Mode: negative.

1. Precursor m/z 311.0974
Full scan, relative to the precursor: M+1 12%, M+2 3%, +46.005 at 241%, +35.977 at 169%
over 40% at m/z 113.023 [C5H5O3-].
10 to 40% at m/z 59.012 [C2H3O2-]	71.012 [C3H3O2-]	85.028 [C4H5O2-]	95.012 [C5H3O2-].
up to 10% at m/z 89.023 [C3H5O3-]	101.022	130.097	132.110	143.033	161.044 [C6H9O5-].
ID: Likely formula C11H20O10 ([M-H]-, ion C11H19O10-). Likely class: Organooxygen compounds. tR 493 s. Energy setting: 30.
Chance of each structure for C11H20O10 [M-H]-: Arabino-galactose, OCC1OC(O)C(O)C(OC2OCC(O)C(O)C2O)C1O (0.14); beta-Gal-(1->3)-Ara, OCC1OC(OC2C(O)COC(O)C2O)C(O)C(O)C1O (0.04); OCC(O)C1OC(OC2C(O)OCC(O)C2O)C(O)C1O (0.03); none of these (0.79)

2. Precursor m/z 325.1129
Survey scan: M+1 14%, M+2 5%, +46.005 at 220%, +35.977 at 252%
over 40% at m/z 59.012 [C2H3O2-]	71.012 [C3H3O2-]	89.023 [C3H5O3-]	101.023 [C4H5O3-]	325.113 [C12H21O10- (precursor)].
10 to 40% at m/z 73.028 [C3H5O2-]	85.028 [C4H5O2-]	113.023 [C5H5O3-]	119.034 [C4H7O4-]	143.034 [C6H7O4-]	161.044 [C6H9O5-]	163.060 [C6H11O5-].
up to 10% at m/z 83.012 [C4H3O2-]	87.007	99.007	155.002	162.852	162.897	179.055 [C6H11O6-]	205.071	213.857.
ID: Ion formula C12H21O10-; adduct and structure open. tR 487 s. Energy setting: 30.

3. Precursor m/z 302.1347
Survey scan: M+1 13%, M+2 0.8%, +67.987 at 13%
over 40% at m/z 186.124 [C8H16N3O2-]	187.108 [C8H15N2O3-]	302.135 [C12H20N3O6- (precursor)].
10 to 40% at m/z 71.012 [C3H3O2-]	88.039 [C3H6NO2-]	115.002 [C4H3O4-]	132.029 [C4H6NO4-]	258.144 [C11H20N3O4- loss of CO2].
up to 10% at m/z 73.039 [C2H5N2O-]	108.879	166.087	169.097 [C8H13N2O2-]	194.168	211.123.
ID: Ion formula C12H20N3O6-; adduct and structure open. tR 485 s. Energy setting: 30.

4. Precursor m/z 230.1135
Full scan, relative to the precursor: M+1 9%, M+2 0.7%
over 40% at m/z 116.070 [C5H10NO2-]	230.114 [C9H16N3O4- (precursor)].
10 to 40% at m/z 98.023 [C4H4NO2-]	113.034 [C4H5N2O2-]	127.086 [C6H11N2O-]	169.097 [C8H13N2O2- loss of CH3NO2]	213.086 [C9H13N2O4- loss of NH3].
up to 10% at m/z 58.028 [C2H4NO-]	97.930	113.925	116.090	151.087	168.113	173.946	184.938	185.945	186.124	196.060	199.857.
ID: Ion formula C9H16N3O4-; adduct and structure open. tR 495 s. Energy setting: 30.

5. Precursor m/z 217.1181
over 40% at m/z 187.107 [C8H15N2O3- loss of CH2O].
10 to 40% at m/z 74.023 [C2H4NO2-]	143.117 [C7H15N2O- loss of C2H2O3]	155.117 [C8H15N2O- loss of CH2O3]	217.118 [C9H17N2O4- (precursor)].
up to 10% at m/z 58.028	59.012 [C2H3O2-]	69.961	71.012 [C3H3O2-]	89.023 [C3H5O3-]	126.090	130.086	141.102 [C7H13N2O- loss of C2H4O3]	169.097 [C8H13N2O2- loss of CH4O2].
ID: Likely formula C9H18N2O4 ([M-H]-, ion C9H17N2O4-). Likely class: Carboxylic acids and derivatives. tR 481 s. Energy setting: 30.
Chance of each structure for C9H18N2O4 [M-H]-: Leu-Ser, CC(C)CC(N)C(=O)NC(CO)C(=O)O (0.16); isoleucylserine, CCC(C)C(N)C(=O)NC(CO)C(=O)O (0.11); none of these (0.73)

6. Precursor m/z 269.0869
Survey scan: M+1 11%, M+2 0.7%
over 40% at m/z 89.023 [C3H5O3-].
up to 10% at m/z 59.012	71.012	158.871	182.026.
ID: Ion formula C9H17O9-; adduct and structure open. tR 480 s. Energy setting: 30.

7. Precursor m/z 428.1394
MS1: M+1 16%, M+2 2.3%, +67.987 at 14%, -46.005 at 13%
over 40% at m/z 59.012 [C2H3O2-]	71.012 [C3H3O2-]	89.023 [C3H5O3-]	179.054 [C6H11O6-].
10 to 40% at m/z 101.023 [C4H5O3-]	113.023 [C5H5O3-]	119.033 [C4H7O4-]	143.034 [C6H7O4-].
up to 10% at m/z 65.061	75.045	131.034 [C5H7O4-]	144.054	145.039	161.044 [C6H9O5-]	202.996	221.066.
ID: Neutral formula C14H25NO11 ([M+HCOO]-); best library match Gal.beta.1-4GlcNAc, SMILES CC(=O)NC1C(O)OC(CO)C(OC2OC(CO)C(O)C(O)C2O)C1O. No standard was run, so an isomer is possible. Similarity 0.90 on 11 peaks. tR 502 s. Energy setting: 30.

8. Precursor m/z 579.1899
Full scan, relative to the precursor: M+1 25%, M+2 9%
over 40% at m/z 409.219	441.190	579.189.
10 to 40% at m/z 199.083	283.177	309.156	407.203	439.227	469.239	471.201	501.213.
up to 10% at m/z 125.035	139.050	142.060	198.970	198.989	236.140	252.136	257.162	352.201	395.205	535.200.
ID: Not annotated. tR 487 s. Energy setting: 30.

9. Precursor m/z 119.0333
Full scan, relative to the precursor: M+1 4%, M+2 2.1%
over 40% at m/z 59.012 [C2H3O2- loss of C2H4O2]	71.012 [C3H3O2- loss of CH4O2].
up to 10% at m/z 72.991	84.950.
ID: Ion formula C4H7O4-; adduct and structure open. tR 481 s. Energy setting: 30.

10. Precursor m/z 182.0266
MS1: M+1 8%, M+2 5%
over 40% at m/z 182.027 [C8H8NO2S- (precursor)].
up to 10% at m/z 58.028 [C2H4NO-]	139.008 [C6H5NOS-•]	140.016 [C6H6NOS- loss of C2H2O].
ID: Likely formula C8H9NO2S ([M-H]-, ion C8H8NO2S-). tR 462 s. Energy setting: 30.
Chance of each structure for C8H9NO2S [M-H]-: N-(4-hydroxy-3-sulfanylphenyl)acetamide, CC(=O)Nc1ccc(O)c(S)c1 (0.19); N-(3-hydroxy-4-sulfanylphenyl)acetamide, CC(=O)Nc1ccc(S)c(O)c1 (in silico) (0.03); none of these (0.78)

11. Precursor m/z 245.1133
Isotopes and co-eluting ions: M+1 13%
over 40% at m/z 116.070 [C5H10NO2-]	128.034 [C5H6NO3-]	201.123 [C9H17N2O3- loss of CO2]	245.113 [C10H17N2O5- (precursor)].
10 to 40% at m/z 102.054 [C4H8NO2-]	115.086 [C5H11N2O-]	157.133 [C8H17N2O- loss of C2O4]	183.113 [C9H15N2O2- loss of CH2O3]	227.103 [C10H15N2O4- loss of H2O].
up to 10% at m/z 78.957	88.965	152.994.
ID: [M-H]-, C10H18N2O5, C(=O)(O)CCC(NC(=O)C(N)C(C)C)C(=O)O, Val-Glu [level 2]. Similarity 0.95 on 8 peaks. tR 505 s. Energy setting: 30.

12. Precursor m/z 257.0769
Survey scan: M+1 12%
over 40% at m/z 128.034 [C5H6NO3-]	239.066 [C10H11N2O5- loss of H2O].
10 to 40% at m/z 82.028 [C4H4NO-]	127.050 [C5H7N2O2-]	169.096 [C8H13N2O2- loss of C2O4]	213.087 [C9H13N2O4- loss of CO2]	257.077 [C10H13N2O6- (precursor)].
up to 10% at m/z 84.044	109.076 [C6H9N2-]	113.070	116.888	195.076 [C9H11N2O3- loss of CH2O3]	239.095.
ID: Ion formula C10H13N2O6-; adduct and structure open. Likely class: Carboxylic acids and derivatives. tR 477 s. Energy setting: 30.

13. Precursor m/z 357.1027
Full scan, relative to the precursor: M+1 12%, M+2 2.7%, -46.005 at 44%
over 40% at m/z 113.023 [C5H5O3-].
10 to 40% at m/z 71.012 [C3H3O2-]	85.028 [C4H5O2-]	89.023 [C3H5O3-]	95.012 [C5H3O2-]	161.044 [C6H9O5-].
up to 10% at m/z 59.012 [C2H3O2-]	91.058	131.033	143.034 [C6H7O4-]	285.910	295.348.
ID: Ion formula C12H21O12-; adduct and structure open. tR 492 s. Energy setting: 30.

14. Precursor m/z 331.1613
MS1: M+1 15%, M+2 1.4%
over 40% at m/z 74.023 [C2H4NO2-]	115.086 [C5H11N2O-]	269.161	301.151 [C12H21N4O5- loss of CH2O]	331.161 [C13H23N4O6- (precursor)].
10 to 40% at m/z 73.039 [C2H5N2O-]	104.034 [C3H6NO3-]	113.070 [C5H9N2O-]	145.060 [C5H9N2O3-]	155.081 [C7H11N2O2-]	172.108 [C7H14N3O2-]	200.139 [C9H18N3O2-]	226.118 [C10H16N3O3-]	244.130	257.161.
up to 10% at m/z 87.055	101.071 [C4H9N2O-]	110.023	113.034 [C4H5N2O2-]	130.061 [C4H8N3O2-]	155.117 [C8H15N2O-]	182.128.
ID: Likely formula C13H24N4O6 ([M-H]-, ion C13H23N4O6-). tR 506 s. Energy setting: 30.
Chance of each structure for C13H24N4O6 [M-H]-: CC(NC(=O)CNC(=O)C(N)C(C)C)C(=O)NC(CO)C(=O)O (in silico) (0.22); none of these (0.78)

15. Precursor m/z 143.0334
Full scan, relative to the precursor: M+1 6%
over 40% at m/z 71.012 [C3H3O2- loss of C3H4O2]	85.028 [C4H5O2- loss of C2H2O2].
10 to 40% at m/z 59.012 [C2H3O2- loss of C4H4O2]	72.991 [C2HO3- loss of C4H6O]	73.028 [C3H5O2- loss of C3H2O2]	87.007 [C3H3O3- loss of C3H4O]	97.028 [C5H5O2- loss of CH2O2]	143.035 [C6H7O4- (precursor)].
ID: Ion formula C6H7O4-; adduct and structure open. tR 481 s. Energy setting: 30.

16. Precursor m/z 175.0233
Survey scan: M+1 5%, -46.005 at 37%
over 40% at m/z 72.991 [C2HO3-]	85.028 [C4H5O2- loss of C2H2O4]	113.023 [C5H5O3- loss of CH2O3]	146.960.
10 to 40% at m/z 73.028 [C3H5O2-]	95.012 [C5H3O2- loss of CH4O4]	99.007 [C4H3O3- loss of C2H4O3]	131.034 [C5H7O4- loss of CO2]	132.065	154.945	156.941.
up to 10% at m/z 51.929	59.012 [C2H3O2-]	67.984	71.012 [C3H3O2-]	101.023 [C4H5O3- loss of C2H2O3].
ID: Ion formula C6H7O6-; adduct and structure open. tR 506 s. Energy setting: 30.

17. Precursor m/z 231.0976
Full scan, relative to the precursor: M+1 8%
over 40% at m/z 115.086 [C5H11N2O-]	116.070 [C5H10NO2-]	187.108 [C8H15N2O3- loss of CO2]	231.098 [C9H15N2O5- (precursor)].
10 to 40% at m/z 88.039 [C3H6NO2-]	115.002 [C4H3O4-].
up to 10% at m/z 99.924	213.086 [C9H13N2O4- loss of H2O].
ID: Ion formula C9H15N2O5-; adduct and structure open. tR 507 s. Energy setting: 30.

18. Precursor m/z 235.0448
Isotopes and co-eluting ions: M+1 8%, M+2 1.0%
over 40% at m/z 73.028 [C3H5O2-]	85.028 [C4H5O2-]	113.023 [C5H5O3-].
10 to 40% at m/z 59.012 [C2H3O2-]	71.012 [C3H3O2-]	72.992 [C2HO3-]	95.012 [C5H3O2-]	99.007 [C4H3O3-]	101.023 [C4H5O3-]	131.034 [C5H7O4-].
up to 10% at m/z 57.033 [C3H5O-]	69.033	87.007 [C3H3O3-]	123.080	129.019	154.125	157.013 [C6H5O5- loss of C2H6O3]	167.198	193.034 [C6H9O7- loss of C2H2O]	195.233	202.179	205.064.
ID: Level 3: related to the [M-H]- ion of 2,3,4,5-tetrahydroxy-6-oxohexanoic acid, O=CC(O)C(O)C(O)C(O)C(=O)O, with +C2H2O (+42.0106 Da). That gives C8H12O8 ([M-H]-). Reads as an acetyl group added. Treat the relationship as a lead only. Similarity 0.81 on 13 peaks. tR 505 s. Energy setting: 30.

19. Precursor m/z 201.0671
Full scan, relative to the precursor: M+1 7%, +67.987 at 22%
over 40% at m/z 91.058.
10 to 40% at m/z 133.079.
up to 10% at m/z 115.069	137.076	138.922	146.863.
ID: Unknown. tR 492 s. Energy setting: 30.

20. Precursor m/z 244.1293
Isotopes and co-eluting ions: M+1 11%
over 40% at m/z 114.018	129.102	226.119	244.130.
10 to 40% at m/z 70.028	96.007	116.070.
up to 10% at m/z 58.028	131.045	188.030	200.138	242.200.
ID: Unknown. tR 495 s. Energy setting: 30.

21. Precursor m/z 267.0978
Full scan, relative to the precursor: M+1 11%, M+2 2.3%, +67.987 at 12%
over 40% at m/z 73.039 [C2H5N2O-]	180.065 [C9H10NO3- loss of C3H5NO2]	193.097 [C10H13N2O2- loss of C2H2O3]	237.087 [C11H13N2O4- loss of CH2O]	267.098 [C12H15N2O5- (precursor)].
10 to 40% at m/z 130.086	199.859	223.156.
up to 10% at m/z 61.093	69.915	108.055	119.049 [C8H7O-]	131.044 [C4H7N2O3-]	136.076 [C8H10NO-]	145.075	163.039 [C9H7O3-]	172.005	206.130.
ID: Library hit: Ser-Tyr; C12H16N2O5; [M-H]-; NC(CO)C(=O)NC(Cc1ccc(O)cc1)C(=O)O. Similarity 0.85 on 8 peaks. tR 505 s. Energy setting: 30.

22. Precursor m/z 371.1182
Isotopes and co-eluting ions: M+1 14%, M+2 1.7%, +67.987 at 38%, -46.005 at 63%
over 40% at m/z 325.113 [C12H21O10- loss of CH2O2].
10 to 40% at m/z 59.012 [C2H3O2-]	101.023 [C4H5O3-].
up to 10% at m/z 71.012 [C3H3O2-]	89.023 [C3H5O3-]	97.869	113.022 [C5H5O3-]	161.045 [C6H9O5-]	187.784	270.008	320.666.
ID: Ion formula C13H23O12-; adduct and structure open. tR 507 s. Energy setting: 30.

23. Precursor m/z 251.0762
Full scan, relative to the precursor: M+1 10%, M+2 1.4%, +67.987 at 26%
over 40% at m/z 89.023 [C3H5O3-]	251.076 [C9H15O8- (precursor)].
10 to 40% at m/z 59.012 [C2H3O2-]	71.012 [C3H3O2-]	101.023 [C4H5O3-].
up to 10% at m/z 85.028 [C4H5O2-]	90.964	113.023 [C5H5O3-]	119.034 [C4H7O4-]	131.033 [C5H7O4-]	135.880	161.043 [C6H9O5- loss of C3H6O3].
ID: Likely formula C9H16O8 ([M-H]-, ion C9H15O8-). tR 502 s. Energy setting: 30.
Chance of each structure for C9H16O8 [M-H]-: CC(OC1OC(CO)C(O)C(O)C1O)C(=O)O (in silico) (0.15); none of these (0.85)

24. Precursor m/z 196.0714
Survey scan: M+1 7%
over 40% at m/z 110.071 [C5H8N3- loss of C3H2O3]	154.061 [C6H8N3O2- loss of C2H2O]	196.071 [C8H10N3O3- (precursor)].
up to 10% at m/z 59.012	81.044 [C4H5N2-]	93.044 [C5H5N2-]	132.055 [C7H6N3- loss of CH2O2 + H2O]	134.071 [C7H8N3- loss of CH2O3]	152.082 [C7H10N3O- loss of CO2]	181.000.
ID: N-Acetylhistidine, C8H11N3O3, [M-H]-, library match (level 2). SMILES CC(=O)NC(Cc1cnc[nH]1)C(=O)O. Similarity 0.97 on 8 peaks. tR 494 s. Energy setting: 30.

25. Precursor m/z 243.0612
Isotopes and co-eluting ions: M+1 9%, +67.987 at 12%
over 40% at m/z 127.050 [C5H7N2O2-]	128.034 [C5H6NO3-]	243.061 [C9H11N2O6- (precursor)].
10 to 40% at m/z 71.012 [C3H3O2-]	115.002 [C4H3O4-]	199.071 [C8H11N2O4- loss of CO2].
up to 10% at m/z 108.107	109.039 [C5H5N2O-]	155.081 [C7H11N2O2- loss of C2O4]	174.954.
ID: Ion formula C9H11N2O6-; adduct and structure open. tR 483 s. Energy setting: 30.

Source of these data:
Source: Homo sapiens
Mass spectrometer: Thermo Q Exactive Plus Orbitrap
Time: time point 18
Method: HILIC, negative mode
Material: jejunum lumen supernatant
This injection: factor: Time point 18
Project: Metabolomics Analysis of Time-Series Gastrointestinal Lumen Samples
